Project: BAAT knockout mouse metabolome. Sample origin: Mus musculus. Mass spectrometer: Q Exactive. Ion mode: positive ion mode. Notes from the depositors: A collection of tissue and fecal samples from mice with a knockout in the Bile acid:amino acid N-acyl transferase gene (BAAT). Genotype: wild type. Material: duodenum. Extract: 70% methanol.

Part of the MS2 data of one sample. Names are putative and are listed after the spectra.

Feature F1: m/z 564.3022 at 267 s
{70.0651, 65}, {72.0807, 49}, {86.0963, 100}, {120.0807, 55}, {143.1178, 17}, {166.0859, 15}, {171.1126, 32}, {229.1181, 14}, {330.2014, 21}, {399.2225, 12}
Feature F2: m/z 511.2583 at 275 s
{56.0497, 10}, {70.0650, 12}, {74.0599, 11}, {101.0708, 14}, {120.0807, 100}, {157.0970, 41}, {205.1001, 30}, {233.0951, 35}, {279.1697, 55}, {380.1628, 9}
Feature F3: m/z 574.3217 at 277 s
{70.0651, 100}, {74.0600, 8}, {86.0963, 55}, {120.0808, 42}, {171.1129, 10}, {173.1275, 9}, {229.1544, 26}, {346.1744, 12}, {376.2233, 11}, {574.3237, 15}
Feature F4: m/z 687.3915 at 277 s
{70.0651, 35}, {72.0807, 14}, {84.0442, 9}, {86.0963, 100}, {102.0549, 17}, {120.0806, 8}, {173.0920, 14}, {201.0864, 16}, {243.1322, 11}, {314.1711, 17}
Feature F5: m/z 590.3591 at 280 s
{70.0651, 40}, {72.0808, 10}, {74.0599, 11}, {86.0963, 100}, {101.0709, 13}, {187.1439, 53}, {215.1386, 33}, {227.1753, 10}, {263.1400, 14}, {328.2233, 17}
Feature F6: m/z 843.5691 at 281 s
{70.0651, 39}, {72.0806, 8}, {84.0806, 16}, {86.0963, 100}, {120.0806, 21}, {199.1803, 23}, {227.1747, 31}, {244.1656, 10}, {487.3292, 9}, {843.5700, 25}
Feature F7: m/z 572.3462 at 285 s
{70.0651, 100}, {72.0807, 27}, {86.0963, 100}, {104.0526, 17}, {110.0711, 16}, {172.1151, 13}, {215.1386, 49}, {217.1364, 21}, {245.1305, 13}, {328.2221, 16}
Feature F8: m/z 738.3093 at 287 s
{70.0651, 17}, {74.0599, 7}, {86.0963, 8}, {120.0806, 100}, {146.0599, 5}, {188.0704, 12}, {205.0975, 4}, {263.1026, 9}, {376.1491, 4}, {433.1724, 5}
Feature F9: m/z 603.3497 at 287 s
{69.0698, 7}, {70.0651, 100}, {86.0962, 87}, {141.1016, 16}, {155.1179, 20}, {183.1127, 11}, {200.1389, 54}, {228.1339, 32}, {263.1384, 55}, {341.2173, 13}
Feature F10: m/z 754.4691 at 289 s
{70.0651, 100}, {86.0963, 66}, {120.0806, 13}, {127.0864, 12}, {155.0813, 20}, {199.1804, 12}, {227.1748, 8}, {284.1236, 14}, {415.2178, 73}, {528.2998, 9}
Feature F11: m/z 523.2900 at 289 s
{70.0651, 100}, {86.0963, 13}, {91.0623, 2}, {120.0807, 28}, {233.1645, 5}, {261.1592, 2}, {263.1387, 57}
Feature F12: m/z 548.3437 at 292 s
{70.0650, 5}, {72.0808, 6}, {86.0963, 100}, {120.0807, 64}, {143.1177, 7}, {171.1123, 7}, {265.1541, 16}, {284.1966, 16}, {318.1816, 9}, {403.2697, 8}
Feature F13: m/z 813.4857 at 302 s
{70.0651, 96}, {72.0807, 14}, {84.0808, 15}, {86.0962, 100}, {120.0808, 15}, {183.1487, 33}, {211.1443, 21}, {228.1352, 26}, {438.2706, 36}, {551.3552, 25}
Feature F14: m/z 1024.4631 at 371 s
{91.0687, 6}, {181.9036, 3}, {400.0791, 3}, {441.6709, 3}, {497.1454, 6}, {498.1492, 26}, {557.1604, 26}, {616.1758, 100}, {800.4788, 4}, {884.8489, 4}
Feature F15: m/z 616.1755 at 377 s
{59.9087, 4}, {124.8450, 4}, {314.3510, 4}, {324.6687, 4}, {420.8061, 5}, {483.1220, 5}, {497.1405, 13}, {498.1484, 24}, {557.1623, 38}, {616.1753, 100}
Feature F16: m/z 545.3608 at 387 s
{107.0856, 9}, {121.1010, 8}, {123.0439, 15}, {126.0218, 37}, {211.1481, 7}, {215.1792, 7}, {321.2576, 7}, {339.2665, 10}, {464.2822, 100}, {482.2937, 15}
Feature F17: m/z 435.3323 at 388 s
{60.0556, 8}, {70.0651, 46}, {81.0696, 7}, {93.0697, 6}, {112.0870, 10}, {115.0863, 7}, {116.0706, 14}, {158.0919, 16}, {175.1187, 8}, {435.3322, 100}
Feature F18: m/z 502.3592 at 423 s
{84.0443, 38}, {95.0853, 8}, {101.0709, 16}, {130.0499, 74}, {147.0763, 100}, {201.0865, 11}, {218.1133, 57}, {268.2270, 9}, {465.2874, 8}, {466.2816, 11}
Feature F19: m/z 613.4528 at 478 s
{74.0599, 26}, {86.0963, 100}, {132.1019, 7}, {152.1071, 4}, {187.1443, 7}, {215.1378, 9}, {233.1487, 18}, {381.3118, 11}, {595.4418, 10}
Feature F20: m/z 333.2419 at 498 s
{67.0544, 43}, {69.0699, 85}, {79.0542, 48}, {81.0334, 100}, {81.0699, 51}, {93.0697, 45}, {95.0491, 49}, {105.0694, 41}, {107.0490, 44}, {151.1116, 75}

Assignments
F1 (564.3022): Fragment formulas: 120.0807 C8H10N+, 86.0963 C5H12N+, 72.0807 C4H10N+, 70.0651 C4H8N+. C27H42N5O8+; most likely C27H41N5O8 as [M+H]+. No structure assigned. Estimated probability 0.94.
F2 (511.2583): C24H39N4O6S+; most likely C24H38N4O6S as [M+H]+. No structure assigned.
F3 (574.3217): C29H44N5O7+; most likely C29H43N5O7 as [M+H]+. No structure assigned.
F4 (687.3915): Assigned ions: 314.1711 C14H24N3O5+, 102.0549 C4H8NO2+, 86.0963 C5H12N+, 70.0651 C4H8N+. C31H55N6O11+; most likely C31H54N6O11 as [M+H]+. No structure assigned. Likely class: Carboxylic acids and derivatives. Estimated probability 0.98.
F5 (590.3591): C27H52N5O7S+; most likely C27H51N5O7S as [M+H]+. No structure assigned. Likely class: Carboxylic acids and derivatives. Estimated probability 0.95.
F6 (843.5691): C44H75N8O8+; most likely C44H74N8O8 as [M+H]+. No structure assigned.
F7 (572.3462): C27H50N5O6S+; most likely C27H49N5O6S as [M+H]+. No structure assigned. Estimated probability 0.99.
F8 (738.3093): C35H44N7O11+; most likely C35H43N7O11 as [M+H]+. No structure assigned. Estimated probability 0.91.
F9 (603.3497): C30H47N6O7+; most likely C30H46N6O7 as [M+H]+. No structure assigned. Estimated probability 0.93.
Ranked candidates for C30H46N6O7 [M+H]+: CCC(C)C(NC(=O)C(N)CC(N)=O)C(=O)NC(C(=O)N1CCCC1C(=O)NC(Cc1ccccc1)C(=O)O)C(C)CC (in silico), p=0.11; something else, p=0.89
F10 (754.4691): Peaks explained: 415.2178 C18H31N4O7+, 284.1236 C12H18N3O5+, 155.0813 C7H11N2O2+, 120.0806 C8H10N+, 86.0963 C5H12N+, 70.0651 C4H8N+. C36H64N7O10+; most likely C36H63N7O10 as [M+H]+. No structure assigned. Estimated probability 0.92.
F11 (523.2900): Ion formula C29H39N4O5+; adduct and structure open. Estimated probability 0.99.
F12 (548.3437): C28H46N5O6+; most likely C28H45N5O6 as [M+H]+. No structure assigned. Estimated probability 0.98.
F13 (813.4857): C41H65N8O9+; most likely C41H64N8O9 as [M+H]+. No structure assigned.
F14 (1024.4631): Not annotated.
F15 (616.1755): No confident match or formula.
F16 (545.3608): Ion formula C28H53N2O6S+; adduct and structure open. Estimated probability 0.93.
F17 (435.3323): C24H43N4O3+; most likely C24H42N4O3 as [M+H]+. No structure assigned.
F18 (502.3592): C24H48N5O6+; most likely C24H44N4O6 as [M+NH4]+. No structure assigned. Estimated probability 0.94.
Ranked candidates for C24H44N4O6 [M+NH4]+: CCCCCCCCCCCCCC(=O)NCC(=O)NC(C)C(=O)NC(CCC(N)=O)C(=O)O, p=0.21; something else, p=0.79
F19 (613.4528): C32H61N4O7+; most likely C32H60N4O7 as [M+H]+. No structure assigned. Estimated probability 0.98.
F20 (333.2419): Ion formula C21H33O3+; adduct and structure open.
